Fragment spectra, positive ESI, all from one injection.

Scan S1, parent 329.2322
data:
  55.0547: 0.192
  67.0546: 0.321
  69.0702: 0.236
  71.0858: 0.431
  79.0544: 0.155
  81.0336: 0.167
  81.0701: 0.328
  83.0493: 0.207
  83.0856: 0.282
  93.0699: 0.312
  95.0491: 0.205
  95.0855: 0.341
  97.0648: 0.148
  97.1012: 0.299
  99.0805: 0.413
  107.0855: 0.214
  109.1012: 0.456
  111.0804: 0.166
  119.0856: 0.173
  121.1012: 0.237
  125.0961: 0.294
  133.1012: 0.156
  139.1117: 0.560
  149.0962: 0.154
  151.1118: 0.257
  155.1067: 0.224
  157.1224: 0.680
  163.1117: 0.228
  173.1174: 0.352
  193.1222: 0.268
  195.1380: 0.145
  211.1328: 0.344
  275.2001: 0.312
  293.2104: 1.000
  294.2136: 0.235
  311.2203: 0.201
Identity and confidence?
Ion formula C18H33O5+; adduct and structure open. (p = 1.00). Observed at 3.1 min.

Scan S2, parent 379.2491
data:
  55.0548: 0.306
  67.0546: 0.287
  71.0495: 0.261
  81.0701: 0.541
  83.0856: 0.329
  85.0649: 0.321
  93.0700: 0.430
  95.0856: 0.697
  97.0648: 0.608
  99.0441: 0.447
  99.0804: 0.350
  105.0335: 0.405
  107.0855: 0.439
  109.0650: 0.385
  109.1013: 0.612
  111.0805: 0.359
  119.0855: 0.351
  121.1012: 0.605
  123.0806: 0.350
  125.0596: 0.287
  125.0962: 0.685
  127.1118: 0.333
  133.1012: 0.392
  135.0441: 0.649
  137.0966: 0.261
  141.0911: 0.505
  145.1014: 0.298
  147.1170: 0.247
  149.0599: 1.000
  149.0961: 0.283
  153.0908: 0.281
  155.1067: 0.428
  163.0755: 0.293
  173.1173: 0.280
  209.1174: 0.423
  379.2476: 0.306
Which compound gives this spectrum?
Best ion formula, uncertain: C22H35O5+. (p = 0.78). Observed at 3.2 min.

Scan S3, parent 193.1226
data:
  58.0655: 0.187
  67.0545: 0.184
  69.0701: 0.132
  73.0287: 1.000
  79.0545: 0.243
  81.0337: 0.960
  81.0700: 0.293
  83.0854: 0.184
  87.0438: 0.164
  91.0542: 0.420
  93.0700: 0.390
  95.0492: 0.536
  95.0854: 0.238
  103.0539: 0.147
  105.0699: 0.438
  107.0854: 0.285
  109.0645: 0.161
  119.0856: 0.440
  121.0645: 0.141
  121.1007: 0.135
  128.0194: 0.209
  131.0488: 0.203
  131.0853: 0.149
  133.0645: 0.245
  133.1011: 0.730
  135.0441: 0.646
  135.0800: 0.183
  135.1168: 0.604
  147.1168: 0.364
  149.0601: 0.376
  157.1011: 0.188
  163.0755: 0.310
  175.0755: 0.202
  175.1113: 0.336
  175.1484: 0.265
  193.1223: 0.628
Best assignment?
Ion formula C12H17O2+; adduct and structure open. (p = 0.99). Observed at 3.2 min.

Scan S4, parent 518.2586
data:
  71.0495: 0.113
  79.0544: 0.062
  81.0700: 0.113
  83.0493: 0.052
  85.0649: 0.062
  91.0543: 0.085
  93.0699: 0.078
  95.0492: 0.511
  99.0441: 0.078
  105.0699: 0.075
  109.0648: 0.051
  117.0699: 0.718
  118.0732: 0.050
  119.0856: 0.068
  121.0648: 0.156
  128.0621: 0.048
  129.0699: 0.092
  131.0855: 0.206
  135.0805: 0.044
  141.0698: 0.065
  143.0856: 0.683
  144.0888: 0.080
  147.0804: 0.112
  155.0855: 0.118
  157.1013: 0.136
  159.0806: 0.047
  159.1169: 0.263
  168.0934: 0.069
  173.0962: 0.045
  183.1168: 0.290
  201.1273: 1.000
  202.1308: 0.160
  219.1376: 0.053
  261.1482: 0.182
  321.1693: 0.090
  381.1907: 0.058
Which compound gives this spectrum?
Likely formula C24H36O11 ([M+NH4]+, ion C24H40NO11+). (p = 0.96). Observed at 3.2 min.

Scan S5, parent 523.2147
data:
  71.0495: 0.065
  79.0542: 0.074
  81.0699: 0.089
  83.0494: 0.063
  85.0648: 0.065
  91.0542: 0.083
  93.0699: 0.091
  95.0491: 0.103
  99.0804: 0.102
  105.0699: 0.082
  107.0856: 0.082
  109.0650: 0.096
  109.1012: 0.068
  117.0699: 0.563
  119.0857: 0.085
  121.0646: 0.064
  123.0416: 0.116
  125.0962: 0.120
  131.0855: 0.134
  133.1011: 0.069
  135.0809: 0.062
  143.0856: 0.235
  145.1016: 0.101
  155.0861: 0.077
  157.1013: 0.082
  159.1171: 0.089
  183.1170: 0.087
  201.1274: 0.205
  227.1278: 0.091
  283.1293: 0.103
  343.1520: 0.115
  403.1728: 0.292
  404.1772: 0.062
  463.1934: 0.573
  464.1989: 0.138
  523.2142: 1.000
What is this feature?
Likely formula C24H36O11 ([M+Na]+, ion C24H36NaO11+). (p = 0.95). Observed at 3.2 min.

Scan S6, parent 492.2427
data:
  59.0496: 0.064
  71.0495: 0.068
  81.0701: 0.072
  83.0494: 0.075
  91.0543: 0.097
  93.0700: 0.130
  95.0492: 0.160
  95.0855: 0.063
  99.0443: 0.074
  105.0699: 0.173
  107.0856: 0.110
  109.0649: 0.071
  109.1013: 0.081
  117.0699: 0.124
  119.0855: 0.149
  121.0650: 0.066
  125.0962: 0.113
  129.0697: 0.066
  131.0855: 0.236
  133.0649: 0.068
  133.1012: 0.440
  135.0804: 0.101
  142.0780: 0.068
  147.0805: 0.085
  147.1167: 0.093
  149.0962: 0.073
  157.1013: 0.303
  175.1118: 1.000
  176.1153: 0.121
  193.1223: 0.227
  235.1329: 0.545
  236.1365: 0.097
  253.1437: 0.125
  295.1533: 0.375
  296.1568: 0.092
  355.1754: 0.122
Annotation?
Likely formula C22H34O11 ([M+NH4]+, ion C22H38NO11+). (p = 0.97). Observed at 3.2 min.

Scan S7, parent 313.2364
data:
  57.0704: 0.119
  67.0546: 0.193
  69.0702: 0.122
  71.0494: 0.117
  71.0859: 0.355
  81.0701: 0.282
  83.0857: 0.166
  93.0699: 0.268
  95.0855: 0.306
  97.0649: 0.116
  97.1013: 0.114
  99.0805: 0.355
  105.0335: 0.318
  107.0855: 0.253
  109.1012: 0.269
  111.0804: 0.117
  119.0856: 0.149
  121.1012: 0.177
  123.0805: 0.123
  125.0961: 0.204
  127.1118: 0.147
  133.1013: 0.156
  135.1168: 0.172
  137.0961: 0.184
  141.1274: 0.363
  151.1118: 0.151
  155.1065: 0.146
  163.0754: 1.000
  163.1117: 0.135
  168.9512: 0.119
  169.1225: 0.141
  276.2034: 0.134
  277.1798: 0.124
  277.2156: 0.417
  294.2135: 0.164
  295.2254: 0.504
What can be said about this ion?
Likely formula C18H32O4 ([M+H]+, ion C18H33O4+). (p = 0.76). Observed at 3.2 min.

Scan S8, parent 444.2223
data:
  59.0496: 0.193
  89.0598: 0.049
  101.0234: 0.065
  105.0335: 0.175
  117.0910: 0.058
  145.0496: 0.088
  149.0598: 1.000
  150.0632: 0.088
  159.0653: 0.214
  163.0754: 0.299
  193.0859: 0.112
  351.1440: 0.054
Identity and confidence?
Likely formula C21H30O9 ([M+NH4]+, ion C21H34NO9+). (p = 0.98). Observed at 3.2 min.

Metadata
Species: Homo sapiens
Acquired on: Q Exactive
Sample metadata: extract: ethanol-water (9:1); method: C18 reverse phase, positive ESI, Q Exactive; material: oral cavity swab; time: day 2
Keywords: SEED, untargeted metabolomics, fecal
